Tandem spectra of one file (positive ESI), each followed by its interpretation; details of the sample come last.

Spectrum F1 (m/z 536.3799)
69.071 (374, C5H9+), 71.050 (669, C4H7O+), 81.071 (151, C6H9+), 83.086 (254, C6H11+), 85.029 (598, C4H5O2+), 93.070 (134, C7H9+), 95.086 (152, C7H11+), 97.065 (234, C6H9O+), 107.086 (160, C8H11+), 109.101 (140, C8H13+), 111.081 (93, C7H11O+), 129.055 (161, C6H9O3+), 135.117 (475, C10H15+), 149.133 (674, C11H17+), 153.127 (999, C10H17O+), 167.143 (798, C11H19O+), 171.138 (810, C10H19O2+), 185.154 (660, C11H21O2+), 189.148 (308, C10H21O3+), 203.164 (260, C11H23O3+), 355.284 (270, C21H39O4+), 373.294 (712, C21H41O5+)
Best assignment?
C27H54NO9+; most likely C27H50O9 as [M+NH4]+. No structure assigned. (p = 1.00). Retention 5.4 min.
Structure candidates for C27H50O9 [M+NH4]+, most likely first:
- CCCCCCCCC(CC(=O)OC(CCCCCCC)CC(=O)O)OC1OC(C)C(O)C(O)C1O, p=7%
- CCCCCCCCC(CC(=O)O)OC(=O)CC(CCCCCCC)OC1OC(C)C(O)C(O)C1O (in silico), p=3%
- none of these, p=90%

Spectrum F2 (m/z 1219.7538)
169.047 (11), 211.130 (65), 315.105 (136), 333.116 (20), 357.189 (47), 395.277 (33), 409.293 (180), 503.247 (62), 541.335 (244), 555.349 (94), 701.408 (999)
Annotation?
Not annotated. Retention 5.5 min.

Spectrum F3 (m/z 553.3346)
169.047 (23, C6H10NaO4+), 187.058 (18, C6H12NaO5+), 211.130 (181, C10H20NaO3+), 357.188 (131, C16H30NaO7+), 407.276 (162, C22H40NaO5+), 553.334 (999, C28H50NaO9+ precursor)
Best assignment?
C28H50NaO9+; most likely C28H50O9 as [M+Na]+. No structure assigned. Likely class: Fatty Acyls. (p = 0.99). Retention 5.5 min.
Structure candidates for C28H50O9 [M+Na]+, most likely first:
- CCCCCCC=CCC(CC(=O)OC(CCCCCCC)CC(=O)O)OC1OC(C)C(O)C(O)C1O, p=12%
- CCCCCCCC=CC(CC(=O)O)OC(=O)CC(CCCCCCC)OC1OC(C)C(O)C(O)C1O (in silico), p=11%
- none of these, p=77%

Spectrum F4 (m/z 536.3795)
69.071 (343, C5H9+), 71.050 (762, C4H7O+), 81.071 (185, C6H9+), 83.086 (251, C6H11+), 85.029 (626, C4H5O2+), 93.070 (173, C7H9+), 95.086 (164, C7H11+), 97.065 (231, C6H9O+), 107.086 (239, C8H11+), 111.081 (150, C7H11O+), 129.055 (206, C6H9O3+), 135.117 (586, C10H15+), 139.112 (127, C9H15O+), 149.133 (739, C11H17+), 153.128 (999, C10H17O+), 167.143 (810, C11H19O+), 171.138 (709, C10H19O2+), 185.154 (881, C11H21O2+), 189.149 (257, C10H21O3+), 203.164 (328, C11H23O3+), 355.285 (321, C21H39O4+), 373.295 (714, C21H41O5+)
Identity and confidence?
C27H54NO9+; most likely C27H50O9 as [M+NH4]+. No structure assigned. Likely class: Fatty Acyls. (p = 1.00). Retention 5.5 min.
Structure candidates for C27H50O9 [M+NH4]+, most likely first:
- CCCCCCCCC(CC(=O)OC(CCCCCCC)CC(=O)O)OC1OC(C)C(O)C(O)C1O, p=7%
- CCCCCCCCC(CC(=O)O)OC(=O)CC(CCCCCCC)OC1OC(C)C(O)C(O)C1O (in silico), p=3%
- none of these, p=90%

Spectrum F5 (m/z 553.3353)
120.860 (7), 169.047 (11, C6H10NaO4+), 187.058 (12, C6H12NaO5+), 211.131 (188, C10H20NaO3+), 346.822 (6), 357.189 (141, C16H30NaO7+), 407.277 (181, C22H40NaO5+), 553.335 (999, C28H50NaO9+ precursor)
Annotation?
C28H50NaO9+; most likely C28H50O9 as [M+Na]+. No structure assigned. Likely class: Fatty Acyls. (p = 0.98). Retention 5.6 min.
Structure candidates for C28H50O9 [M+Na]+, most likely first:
- CCCCCCC=CCC(CC(=O)OC(CCCCCCC)CC(=O)O)OC1OC(C)C(O)C(O)C1O, p=12%
- CCCCCCCC=CC(CC(=O)O)OC(=O)CC(CCCCCCC)OC1OC(C)C(O)C(O)C1O (in silico), p=11%
- none of these, p=77%

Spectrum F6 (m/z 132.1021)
69.071 (34), 72.082 (13), 86.061 (13), 86.097 (999, C5H12N+), 88.005 (137), 89.003 (160), 97.010 (93), 98.008 (122), 100.015 (15), 115.964 (21), 117.960 (24), 132.102 (32, C6H14NO2+ precursor)
Best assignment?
C6H14NO2+; most likely C6H13NO2 as [M+H]+. No structure assigned. Likely class: Carboxylic acids and derivatives. (p = 1.00). Retention 5.6 min.
Structure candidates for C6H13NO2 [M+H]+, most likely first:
- Leucine, CC(C)CC(N)C(=O)O, p=13%
- Isoleucine, CCC(C)C(N)C(=O)O, p=6%
- Norleucine, CCCCC(N)C(=O)O, p=4%
- none of these, p=77%

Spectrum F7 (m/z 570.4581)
57.071 (20), 87.044 (16), 89.060 (999, C4H9O2+), 131.070 (20), 133.086 (473, C6H13O3+), 177.112 (100, C8H17O4+), 247.875 (16), 283.175 (22), 327.200 (20), 371.227 (556, C16H35O9+), 382.929 (20), 382.969 (55), 383.014 (20), 402.838 (13), 462.115 (15), 511.555 (14), 542.514 (15), 570.458 (273, C29H64NO9+ precursor)
Best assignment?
C29H64NO9+; most likely C29H60O9 as [M+NH4]+. No structure assigned. Likely class: Organooxygen compounds. (p = 0.95). Retention 5.6 min.
Structure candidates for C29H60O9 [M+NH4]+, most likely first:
- CCCCCCCCCCCC(C)OCCOCCOCCOCCOCCOCCOCCOCCO, p=26%
- CCCCCCCCCCCCCOCCOCCOCCOCCOCCOCCOCCOCCO, p=14%
- CCCCCCCCCCC(CC)OCCOCCOCCOCCOCCOCCOCCOCCO (in silico), p=4%
- CCCCCCC(CCCCCC)OCCOCCOCCOCCOCCOCCOCCOCCO (in silico), p=3%
- none of these, p=53%

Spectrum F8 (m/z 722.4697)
71.050 (615, C4H7O+), 81.071 (164, C6H9+), 83.050 (247, C5H7O+), 83.086 (143, C6H11+), 85.029 (999, C4H5O2+), 95.086 (315, C7H11+), 109.102 (230, C8H13+), 111.045 (291, C6H7O2+), 129.055 (360, C6H9O3+), 135.117 (166, C10H15+), 147.065 (105, C6H11O4+), 153.128 (257, C10H17O+), 165.164 (455, C12H21+), 171.138 (188, C10H19O2+), 183.175 (386, C12H23O+), 189.164 (171, C14H21+), 207.174 (179, C14H23O+), 225.185 (456, C14H25O2+), 239.092 (110, C12H15O5+), 243.196 (262, C14H27O3+), 293.123 (190, C12H21O8+), 413.327 (302, C24H45O5+)
What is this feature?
C36H68NO13+; most likely C36H64O13 as [M+NH4]+. No structure assigned. (p = 1.00). Retention 5.7 min.

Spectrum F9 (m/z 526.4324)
57.071 (10), 87.045 (34), 89.060 (999), 107.071 (31), 133.086 (517), 177.112 (110), 221.139 (11), 239.149 (25), 283.176 (21), 327.201 (645, C14H31O8+), 509.403 (35), 526.431 (195, C27H60NO8+ precursor)
Identity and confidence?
C27H60NO8+; most likely C27H56O8 as [M+NH4]+. No structure assigned. (p = 0.99). Retention 5.7 min.
Structure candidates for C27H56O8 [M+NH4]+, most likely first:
- CCCCCCCCCCCCCOCCOCCOCCOCCOCCOCCOCCO, p=19%
- CCCCCCCCCCCC(C)OCCOCCOCCOCCOCCOCCOCCO (in silico), p=10%
- none of these, p=71%

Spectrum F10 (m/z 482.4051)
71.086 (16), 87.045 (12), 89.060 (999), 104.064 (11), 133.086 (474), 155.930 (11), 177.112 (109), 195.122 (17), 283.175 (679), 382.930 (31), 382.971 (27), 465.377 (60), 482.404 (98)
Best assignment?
C25H56NO7+; most likely C25H52O7 as [M+NH4]+. No structure assigned. Likely class: Organooxygen compounds. (p = 0.93). Retention 5.7 min.
Structure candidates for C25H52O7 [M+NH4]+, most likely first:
- CCCCCCCCCCCCCOCCOCCOCCOCCOCCOCCO, p=28%
- CCCCCCCCCCCC(C)OCCOCCOCCOCCOCCOCCO (in silico), p=6%
- none of these, p=66%

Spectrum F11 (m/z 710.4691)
71.050 (596, C4H7O+), 83.050 (237, C5H7O+), 83.086 (105, C6H11+), 85.029 (999, C4H5O2+), 111.044 (258, C6H7O2+), 121.101 (100, C9H13+), 129.055 (351, C6H9O3+), 147.065 (115, C6H11O4+), 149.133 (283, C11H17+), 153.055 (126, C8H9O3+), 163.148 (313, C12H19+), 167.143 (358, C11H19O+), 181.159 (332, C12H21O+), 185.154 (388, C11H21O2+), 199.169 (407, C12H23O2+), 203.164 (117, C11H23O3+), 217.180 (134, C12H25O3+), 239.092 (133, C12H15O5+), 293.122 (200), 382.948 (92), 383.317 (207, C23H43O4+), 401.326 (462, C23H45O5+)
Annotation?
C35H68NO13+; most likely C35H64O13 as [M+NH4]+. No structure assigned. (p = 1.00). Retention 5.7 min.
Structure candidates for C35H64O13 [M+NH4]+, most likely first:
- CCCCCCCCCC(CC(=O)O)OC(=O)CC(CCCCCCCC)OC1OC(C)C(O)C(O)C1OC1OC(C)C(O)C(O)C1O (in silico), p=8%
- CCCCCCCCCC(CC(=O)OC(CCCCCCCC)CC(=O)O)OC1OC(C)C(O)C(O)C1OC1OC(C)C(O)C(O)C1O (in silico), p=3%
- none of these, p=89%

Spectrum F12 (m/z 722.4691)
71.050 (604, C4H7O+), 81.071 (132, C6H9+), 83.050 (224, C5H7O+), 85.029 (999, C4H5O2+), 95.086 (295, C7H11+), 109.101 (187, C8H13+), 111.044 (327, C6H7O2+), 129.055 (486, C6H9O3+), 135.117 (183, C10H15+), 147.065 (157, C6H11O4+), 153.054 (133, C8H9O3+), 153.127 (259, C10H17O+), 165.164 (554, C12H21+), 171.138 (304, C10H19O2+), 183.174 (354, C12H23O+), 189.164 (158, C14H21+), 207.175 (251, C14H23O+), 225.185 (654, C14H25O2+), 239.091 (129), 243.196 (280, C14H27O3+), 293.123 (251, C12H21O8+), 413.327 (314, C24H45O5+)
Best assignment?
C36H68NO13+; most likely C36H64O13 as [M+NH4]+. No structure assigned. (p = 1.00). Retention 5.7 min.

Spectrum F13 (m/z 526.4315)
57.071 (13), 87.045 (14), 89.060 (999), 133.086 (518), 177.112 (124), 221.139 (29), 239.150 (11), 283.175 (11), 327.201 (670, C14H31O8+), 509.404 (54, C27H57O8+), 526.431 (210, C27H60NO8+ precursor)
Which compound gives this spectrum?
C27H60NO8+; most likely C27H56O8 as [M+NH4]+. No structure assigned. Likely class: Organooxygen compounds. (p = 0.99). Retention 5.7 min.
Structure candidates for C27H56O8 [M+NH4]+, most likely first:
- CCCCCCCCCCCCCOCCOCCOCCOCCOCCOCCOCCO, p=19%
- CCCCCCCCCCCC(C)OCCOCCOCCOCCOCCOCCOCCO (in silico), p=10%
- none of these, p=71%

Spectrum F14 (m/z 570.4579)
87.045 (44, C4H7O2+), 89.060 (999, C4H9O2+), 107.071 (13), 133.086 (471, C6H13O3+), 177.112 (136, C8H17O4+), 221.139 (17), 283.175 (17), 327.202 (11), 371.227 (586, C16H35O9+), 553.430 (18), 570.458 (276, C29H64NO9+ precursor)
Annotation?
C29H64NO9+; most likely C29H60O9 as [M+NH4]+. No structure assigned. Likely class: Organooxygen compounds. (p = 0.96). Retention 5.7 min.
Structure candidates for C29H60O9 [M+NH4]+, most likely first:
- CCCCCCCCCCCC(C)OCCOCCOCCOCCOCCOCCOCCOCCO, p=26%
- CCCCCCCCCCCCCOCCOCCOCCOCCOCCOCCOCCOCCO, p=14%
- CCCCCCCCCCC(CC)OCCOCCOCCOCCOCCOCCOCCOCCO (in silico), p=4%
- CCCCCCC(CCCCCC)OCCOCCOCCOCCOCCOCCOCCOCCO (in silico), p=3%
- none of these, p=53%

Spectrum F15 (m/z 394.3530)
71.086 (26), 71.910 (13), 85.102 (15), 89.060 (839), 107.071 (29), 112.995 (12), 133.086 (342), 151.096 (65, C6H15O4+), 176.909 (13), 177.112 (52), 195.123 (999, C8H19O5+), 342.164 (14), 377.325 (136), 391.747 (14)
What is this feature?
C21H48NO5+; most likely C21H44O5 as [M+NH4]+. No structure assigned. Likely class: Organooxygen compounds. (p = 0.98). Retention 5.7 min.
Structure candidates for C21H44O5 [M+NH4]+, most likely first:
- 2-[2-[2-(2-tridecoxyethoxy)ethoxy]ethoxy]ethanol, CCCCCCCCCCCCCOCCOCCOCCOCCO, p=13%
- 2-[2-[2-(2-tridecan-7-yloxyethoxy)ethoxy]ethoxy]ethanol, CCCCCCC(CCCCCC)OCCOCCOCCOCCO, p=6%
- CCCCCCCCCCCC(C)OCCOCCOCCOCCO (in silico), p=4%
- none of these, p=77%

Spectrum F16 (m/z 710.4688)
57.034 (104, C3H5O+), 71.050 (685, C4H7O+), 83.050 (231, C5H7O+), 83.086 (168, C6H11+), 85.029 (999, C4H5O2+), 107.086 (133, C8H11+), 111.045 (352, C6H7O2+), 129.055 (414, C6H9O3+), 147.066 (100, C6H11O4+), 149.133 (324, C11H17+), 153.055 (130, C8H9O3+), 163.148 (292, C12H19+), 167.143 (440, C11H19O+), 181.159 (354, C12H21O+), 185.154 (421, C11H21O2+), 199.170 (378, C12H23O2+), 203.164 (158, C11H23O3+), 217.180 (115, C12H25O3+), 239.092 (136, C12H15O5+), 293.123 (243, C12H21O8+), 383.315 (197, C23H43O4+), 401.326 (510, C23H45O5+)
Which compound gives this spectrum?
C35H68NO13+; most likely C35H64O13 as [M+NH4]+. No structure assigned. (p = 1.00). Retention 5.7 min.
Structure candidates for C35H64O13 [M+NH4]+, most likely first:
- CCCCCCCCCC(CC(=O)O)OC(=O)CC(CCCCCCCC)OC1OC(C)C(O)C(O)C1OC1OC(C)C(O)C(O)C1O (in silico), p=8%
- CCCCCCCCCC(CC(=O)OC(CCCCCCCC)CC(=O)O)OC1OC(C)C(O)C(O)C1OC1OC(C)C(O)C(O)C1O (in silico), p=3%
- none of these, p=89%

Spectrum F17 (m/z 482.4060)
57.071 (16), 71.086 (22), 89.060 (999), 107.070 (17), 118.089 (18), 133.086 (466), 177.113 (137), 239.151 (16), 283.175 (860, C12H27O7+), 465.380 (63, C25H53O7+), 482.404 (90, C25H56NO7+ precursor)
What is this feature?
C25H56NO7+; most likely C25H52O7 as [M+NH4]+. No structure assigned. (p = 0.93). Retention 5.7 min.
Structure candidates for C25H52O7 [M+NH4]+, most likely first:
- CCCCCCCCCCCCCOCCOCCOCCOCCOCCOCCO, p=28%
- CCCCCCCCCCCC(C)OCCOCCOCCOCCOCCOCCO (in silico), p=6%
- none of these, p=66%

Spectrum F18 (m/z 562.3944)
69.071 (93, C5H9+), 71.050 (661, C4H7O+), 81.071 (387, C6H9+), 83.086 (208, C6H11+), 85.029 (634, C4H5O2+), 95.086 (402, C7H11+), 97.065 (96, C6H9O+), 97.101 (86, C7H13+), 119.085 (210, C9H11+), 129.054 (286, C6H9O3+), 135.117 (176, C10H15+), 137.132 (914, C10H17+), 149.132 (719, C11H17+), 161.133 (430, C12H17+), 167.143 (841, C11H19O+), 179.143 (652, C12H19O+), 185.153 (999, C11H21O2+), 197.153 (373), 203.164 (604, C11H23O3+), 382.974 (200), 383.016 (103), 399.310 (251)
Best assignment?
C29H56NO9+; most likely C29H52O9 as [M+NH4]+. No structure assigned. (p = 1.00). Retention 5.8 min.

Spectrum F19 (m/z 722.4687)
71.050 (627, C4H7O+), 81.071 (216, C6H9+), 83.050 (238, C5H7O+), 85.029 (999, C4H5O2+), 95.086 (187, C7H11+), 97.102 (84, C7H13+), 111.044 (260, C6H7O2+), 129.055 (332, C6H9O3+), 137.133 (386, C10H17+), 147.065 (128, C6H11O4+), 153.054 (138, C8H9O3+), 161.133 (209, C12H17+), 163.148 (307, C12H19+), 179.143 (322, C12H19O+), 181.159 (322, C12H21O+), 197.154 (206, C12H21O2+), 199.169 (458, C12H23O2+), 217.180 (403, C12H25O3+), 239.091 (106, C12H15O5+), 275.113 (84, C12H19O7+), 293.123 (258, C12H21O8+), 413.327 (169, C24H45O5+)
What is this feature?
C36H68NO13+; most likely C36H64O13 as [M+NH4]+. No structure assigned. (p = 0.99). Retention 5.8 min.

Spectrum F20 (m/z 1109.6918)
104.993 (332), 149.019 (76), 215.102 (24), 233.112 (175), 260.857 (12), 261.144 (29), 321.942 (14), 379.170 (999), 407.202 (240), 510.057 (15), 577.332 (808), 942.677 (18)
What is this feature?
Not annotated. Retention 5.8 min.

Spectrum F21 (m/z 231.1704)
55.055 (23, C4H7+), 58.089 (12), 69.071 (23), 70.066 (17, C4H8N+), 72.082 (999, C4H10N+), 86.097 (928, C5H12N+), 118.087 (26), 132.102 (88, C6H14NO2+), 158.096 (19), 185.165 (51, C10H21N2O+), 231.171 (152, C11H23N2O3+ precursor)
Identity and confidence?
[M+H]+, C11H22N2O3, CCC(C)C(NC(=O)C(N)C(C)C)C(=O)O, ValylIsoleucine [level 2] Alternative with the same formula: Leucylvaline (CC(C)CC(N)C(=O)NC(C(=O)O)C(C)C). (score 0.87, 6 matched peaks). Retention 5.9 min.

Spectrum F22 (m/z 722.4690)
57.034 (89, C3H5O+), 71.050 (566, C4H7O+), 81.070 (213, C6H9+), 83.050 (162, C5H7O+), 85.029 (999, C4H5O2+), 95.086 (190, C7H11+), 111.044 (201, C6H7O2+), 129.055 (270, C6H9O3+), 137.133 (445, C10H17+), 155.143 (320, C10H19O+), 161.132 (238, C12H17+), 163.148 (230, C12H19+), 171.065 (76, C8H11O4+), 179.143 (289, C12H19O+), 181.159 (288, C12H21O+), 197.154 (397, C12H21O2+), 199.169 (321, C12H23O2+), 293.123 (162, C12H21O8+), 382.950 (153), 382.998 (144), 395.315 (331), 413.329 (284)
Which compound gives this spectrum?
C36H68NO13+; most likely C36H64O13 as [M+NH4]+. No structure assigned. (p = 0.97). Retention 5.9 min.

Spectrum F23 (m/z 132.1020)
69.071 (29), 72.082 (13), 86.061 (15), 86.097 (999, C5H12N+), 88.005 (142), 89.003 (160), 97.010 (96), 98.008 (121), 100.014 (14), 112.018 (15), 115.965 (18), 117.960 (23), 118.968 (11), 132.102 (34, C6H14NO2+ precursor)
Best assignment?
C6H14NO2+; most likely C6H13NO2 as [M+H]+. No structure assigned. Likely class: Carboxylic acids and derivatives. (p = 1.00). Retention 5.9 min.
Structure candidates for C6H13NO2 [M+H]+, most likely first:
- Leucine, CC(C)CC(N)C(=O)O, p=13%
- Isoleucine, CCC(C)C(N)C(=O)O, p=6%
- Norleucine, CCCCC(N)C(=O)O, p=4%
- none of these, p=77%

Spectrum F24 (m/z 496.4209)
57.071 (15), 71.086 (15), 85.102 (16), 87.044 (13), 89.060 (999), 118.985 (13), 133.086 (520), 177.112 (141), 216.794 (13), 217.788 (13), 220.880 (13), 228.117 (12), 239.147 (23), 274.894 (16), 283.175 (829, C12H27O7+), 312.128 (15), 449.331 (13), 451.361 (59), 479.394 (53, C26H55O7+), 496.421 (265, C26H58NO7+ precursor)
What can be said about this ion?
C26H58NO7+; most likely C26H54O7 as [M+NH4]+. No structure assigned. Likely class: Organooxygen compounds. (p = 0.91). Retention 6.0 min.
Structure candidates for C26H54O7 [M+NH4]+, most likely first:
- 3,6,9,12,15,18-Hexaoxadotriacontan-1-ol, CCCCCCCCCCCCCCOCCOCCOCCOCCOCCOCCO, p=30%
- CCCCCCCCCCCCC(C)OCCOCCOCCOCCOCCOCCO (in silico), p=7%
- none of these, p=63%

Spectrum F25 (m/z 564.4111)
69.071 (279, C5H9+), 71.050 (858, C4H7O+), 81.070 (269, C6H9+), 83.086 (605, C6H11+), 85.029 (999, C4H5O2+), 95.086 (191, C7H11+), 97.065 (241, C6H9O+), 97.102 (236, C7H13+), 107.086 (294, C8H11+), 111.081 (250, C7H11O+), 121.101 (259, C9H13+), 129.055 (234, C6H9O3+), 149.133 (779, C11H17+), 163.148 (960, C12H19+), 167.143 (966, C11H19O+), 181.159 (931, C12H21O+), 185.154 (803, C11H21O2+), 199.169 (987, C12H23O2+), 203.164 (299, C11H23O3+), 217.179 (417, C12H25O3+), 383.315 (416), 401.326 (765, C23H45O5+)
Annotation?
C29H58NO9+; most likely C29H54O9 as [M+NH4]+. No structure assigned. (p = 1.00). Retention 6.0 min.
Structure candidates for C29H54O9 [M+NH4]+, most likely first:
- CCCCCCCCCC(CC(=O)OC(CCCCCCCC)CC(=O)O)OC1OC(C)C(O)C(O)C1O (in silico), p=7%
- CCCCCCCCCC(CC(=O)O)OC(=O)CC(CCCCCCCC)OC1OC(C)C(O)C(O)C1O (in silico), p=6%
- none of these, p=87%

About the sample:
Organism or sample type: Pseudomonas aeruginosa
Acquired on: Q Exactive Focus
Preparation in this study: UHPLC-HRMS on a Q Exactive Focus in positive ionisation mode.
Sample metadata: method: UHPLC-HRMS Q Exactive Focus positive mode; strain: PA14; genotype: M1 mutant
Dataset: PA M1 PA14 dataset workshop material
